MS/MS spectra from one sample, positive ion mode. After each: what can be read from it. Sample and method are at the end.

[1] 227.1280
57.0702 / 723 (C4H9+), 69.0701 / 1300 (C5H9+), 81.0700 / 901 (C6H9+), 83.0857 / 1279 (C6H11+), 93.0701 / 1080 (C7H9+), 97.1014 / 1092 (C7H13+), 107.0857 / 5331 (C8H11+), 109.0650 / 9999 (C7H9O+), 109.1014 / 1021 (C8H13+), 111.0443 / 1348 (C6H7O2+), 111.1169 / 630 (C8H15+), 121.1014 / 2168, 123.0805 / 1083 (C8H11O+), 125.0962 / 756 (C8H13O+), 135.0806 / 1346 (C9H11O+), 135.1168 / 1256 (C10H15+), 137.0964 / 4484 (C9H13O+), 139.1119 / 853 (C9H15O+), 141.0913 / 2159 (C8H13O2+), 149.0964 / 4633 (C10H13O+), 149.1327 / 1282 (C11H17+), 151.1120 / 685 (C10H15O+), 153.0546 / 976 (C8H9O3+), 153.0913 / 858 (C9H13O2+), 153.1277 / 850 (C10H17O+), 155.0705 / 1027 (C8H11O3+), 167.0705 / 698 (C9H11O3+), 167.1070 / 4165 (C10H15O2+), 169.0862 / 3506 (C9H13O3+), 171.0652 / 792 (C8H11O4+), 177.0913 / 5004 (C11H13O2+), 191.1066 / 806 (C12H15O2+), 191.1793 / 675, 209.1175 / 2023 (C12H17O3+), 209.1538 / 859, 227.1283 / 2132 (C12H19O4+ (precursor)).
Composition C12H19O4+; not identified further. Confidence 1.00. Retention time: 687 s.

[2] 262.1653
67.0886 / 496, 81.0698 / 535 (C6H9+), 83.0491 / 543 (C5H7O+), 83.0857 / 634 (C6H11+), 91.9863 / 476, 107.0857 / 4533 (C8H11+), 109.0649 / 8953 (C7H9O+), 109.1271 / 564, 110.1168 / 496, 111.0443 / 855 (C6H7O2+), 121.1013 / 2751, 125.0961 / 1868 (C8H13O+), 127.0391 / 1185 (C6H7O3+), 131.9364 / 496, 135.0803 / 1612 (C9H11O+), 137.0963 / 2351 (C9H13O+), 139.1120 / 2764 (C9H15O+), 141.0547 / 1548 (C7H9O3+), 141.0910 / 2840 (C8H13O2+), 149.0965 / 3193 (C10H13O+), 153.0911 / 800 (C9H13O2+), 155.9425 / 448, 167.1068 / 5456 (C10H15O2+), 169.0860 / 6319 (C9H13O3+), 170.1181 / 667 (C9H16NO2+), 177.0912 / 9999 (C11H13O2+), 191.1068 / 655 (C12H15O2+), 195.1016 / 815 (C11H15O3+), 199.0967 / 2987 (C10H15O4+), 209.1175 / 1972 (C12H17O3+), 209.1545 / 559, 227.1275 / 2457 (C12H19O4+), 244.1330 / 643, 244.1689 / 1080, 245.1017 / 1850, 245.1383 / 714 (C12H21O5+).
Composition C12H24NO5+; not identified further. Confidence 1.00. Retention time: 689 s.

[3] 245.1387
57.0702 / 795 (C4H9+), 81.0701 / 978 (C6H9+), 83.0857 / 1088 (C6H11+), 87.0442 / 1592 (C4H7O2+), 97.0649 / 1188 (C6H9O+), 99.0442 / 918 (C5H7O2+), 107.0857 / 6977 (C8H11+), 109.0650 / 9408 (C7H9O+), 111.0442 / 2710 (C6H7O2+), 115.0392 / 5434 (C5H7O3+), 121.1014 / 5400, 125.0963 / 2387 (C8H13O+), 127.0391 / 2361 (C6H7O3+), 131.0858 / 695 (C10H11+), 133.0497 / 1383 (C5H9O4+), 135.0807 / 1734 (C9H11O+), 139.1118 / 1332 (C9H15O+), 141.0547 / 2527 (C7H9O3+), 141.0914 / 2978 (C8H13O2+), 149.0964 / 4450 (C10H13O+), 151.0756 / 703 (C9H11O2+), 153.0547 / 3010, 153.0913 / 1174 (C9H13O2+), 159.0807 / 1080 (C11H11O+), 163.1119 / 752 (C11H15O+), 167.1069 / 7880 (C10H15O2+), 169.0863 / 2822 (C9H13O3+), 171.0655 / 2795 (C8H11O4+), 177.0912 / 9999 (C11H13O2+), 185.1175 / 742 (C10H17O3+), 191.1071 / 1460 (C12H15O2+), 195.1017 / 1775 (C11H15O3+), 199.0968 / 2666 (C10H15O4+), 209.1176 / 1472 (C12H17O3+), 227.1282 / 1961 (C12H19O4+), 245.1386 / 1640 (C12H21O5+ (precursor)).
Ion C12H21O5+, likely [M+H]+ of C12H20O5; structure open. Confidence 0.94. Retention time: 689 s.

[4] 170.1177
55.0546 / 1124 (C4H7+), 67.0544 / 406 (C5H7+), 69.0700 / 615 (C5H9+), 79.0543 / 680 (C6H7+), 81.0701 / 781 (C6H9+), 82.0734 / 804, 83.0857 / 1609 (C6H11+), 93.0700 / 1594 (C7H9+), 94.0733 / 572, 96.0890 / 726, 97.1014 / 1727 (C7H13+), 99.0442 / 4355 (C5H7O2+), 100.0394 / 480 (C4H6NO2+), 100.1123 / 421 (C6H14N+), 106.0733 / 442, 107.0857 / 3252 (C8H11+), 108.0891 / 2942, 109.0649 / 641 (C7H9O+), 109.1013 / 398, 110.0602 / 566 (C6H8NO+), 110.0682 / 1020, 110.1048 / 1117, 111.0441 / 1008 (C6H7O2+), 124.0760 / 468 (C7H10NO+), 124.0843 / 872, 124.1124 / 1201 (C8H14N+), 124.1204 / 1720, 125.0963 / 5156 (C8H13O+), 134.1048 / 934, 135.0806 / 2051 (C9H11O+), 142.1230 / 1359 (C8H16NO+), 152.0789 / 387, 152.1074 / 1245 (C9H14NO+), 152.1155 / 1931, 153.0913 / 9999 (C9H13O2+), 170.1180 / 5864 (C9H16NO2+ (precursor)).
Composition C9H16NO2+; not identified further. Confidence 0.98. Retention time: 690 s.

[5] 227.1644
69.0702 / 960 (C5H9+), 71.0493 / 1202 (C4H7O+), 81.0700 / 1054 (C6H9+), 83.0857 / 1196 (C6H11+), 95.0857 / 1042 (C7H11+), 99.0442 / 1308 (C5H7O2+), 107.0857 / 6376 (C8H11+), 109.0650 / 9999 (C7H9O+), 109.1014 / 1957 (C8H13+), 111.0442 / 2127 (C6H7O2+), 121.1014 / 3313, 123.0807 / 5737 (C8H11O+), 125.0601 / 1351 (C7H9O2+), 125.0964 / 1614 (C8H13O+), 127.1121 / 1365 (C8H15O+), 131.0859 / 1101 (C10H11+), 133.1015 / 1795 (C10H13+), 135.0807 / 2026, 135.1171 / 1105 (C10H15+), 137.0964 / 2729 (C9H13O+), 139.1122 / 1327 (C9H15O+), 141.0913 / 2744 (C8H13O2+), 149.0964 / 5663 (C10H13O+), 149.1328 / 1359 (C11H17+), 151.1120 / 3086 (C10H15O+), 153.0550 / 5200, 153.0912 / 1141 (C9H13O2+), 167.1069 / 5849 (C10H15O2+), 169.0863 / 3396 (C9H13O3+), 171.0656 / 4873, 173.1329 / 1525 (C13H17+), 177.0914 / 6625, 191.1070 / 1761, 191.1435 / 2103 (C13H19O+), 209.1178 / 1733, 209.1540 / 5263 (C13H21O2+).
Composition C13H23O3+; not identified further. Confidence 1.00. Retention time: 692 s.

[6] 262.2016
91.0548 / 1193 (C7H7+), 96.0442 / 1287, 107.0854 / 2332 (C8H11+), 109.0649 / 4340 (C7H9O+), 119.0318 / 995, 119.0855 / 1111 (C9H11+), 121.1013 / 1959, 123.0804 / 3280 (C8H11O+), 125.0964 / 1266 (C8H13O+), 127.1119 / 2104 (C8H15O+), 131.0857 / 1175 (C10H11+), 137.0960 / 1225 (C9H13O+), 139.1120 / 2182 (C9H15O+), 141.0908 / 1404 (C8H13O2+), 149.0964 / 1783 (C10H13O+), 151.1121 / 1450 (C10H15O+), 153.0908 / 1483, 158.2034 / 1071, 167.1066 / 2919 (C10H15O2+), 169.0859 / 2260, 170.1176 / 1241, 171.0649 / 982, 177.0910 / 4296, 191.1068 / 1154, 191.1430 / 1842 (C13H19O+), 195.1008 / 1403, 199.0965 / 3870, 209.1171 / 1068, 209.1542 / 9999 (C13H21O2+), 216.1022 / 1396, 227.0913 / 1713, 227.1273 / 2721, 227.1642 / 2919 (C13H23O3+), 244.1329 / 1876, 244.1693 / 2926, 245.1019 / 1481.
Ion C13H28NO4+, likely [M+NH4]+ of C13H24O4; structure open. Confidence 0.92. Retention time: 694 s.

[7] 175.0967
55.0546 / 1141 (C4H7+), 69.0701 / 1348 (C5H9+), 83.0856 / 9999 (C6H11+), 87.0806 / 309, 93.0701 / 263, 97.0648 / 223, 101.0600 / 338, 111.0806 / 6679 (C7H11O+), 115.0756 / 271, 129.0547 / 288, 129.0912 / 1798 (C7H13O2+), 139.0756 / 906 (C8H11O2+), 157.0862 / 2023 (C8H13O3+), 175.0968 / 9276 (C8H15O4+ (precursor)).
Composition C8H15O4+; not identified further. Class: Fatty Acyls. Confidence 1.00. Retention time: 697 s.

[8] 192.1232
59.0495 / 261, 69.0702 / 262, 83.0857 / 1396 (C6H11+), 111.0806 / 1529 (C7H11O+), 129.0912 / 516 (C7H13O2+), 139.0757 / 283, 157.0862 / 1169 (C8H13O3+), 174.0916 / 203, 175.0968 / 9999 (C8H15O4+).
Ion C8H18NO4+, likely [M+NH4]+ of C8H14O4; structure open. Class: Fatty Acyls. Confidence 0.98. Retention time: 697 s.
Possible structures for C8H14O4 [M+NH4]+ (probability): Suberic acid, O=C(O)CCCCCCC(=O)O: 0.25; 2-Ethyladipic acid, CCC(CCCC(=O)O)C(=O)O: 0.04; 2-Propylglutaric acid, CCCC(CCC(=O)O)C(=O)O: 0.03; something else: 0.68

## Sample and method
Source given for the study: environmental samples
Material: algae extract
Extract: PPL solid-phase extraction
Method: laboratory 24
Title: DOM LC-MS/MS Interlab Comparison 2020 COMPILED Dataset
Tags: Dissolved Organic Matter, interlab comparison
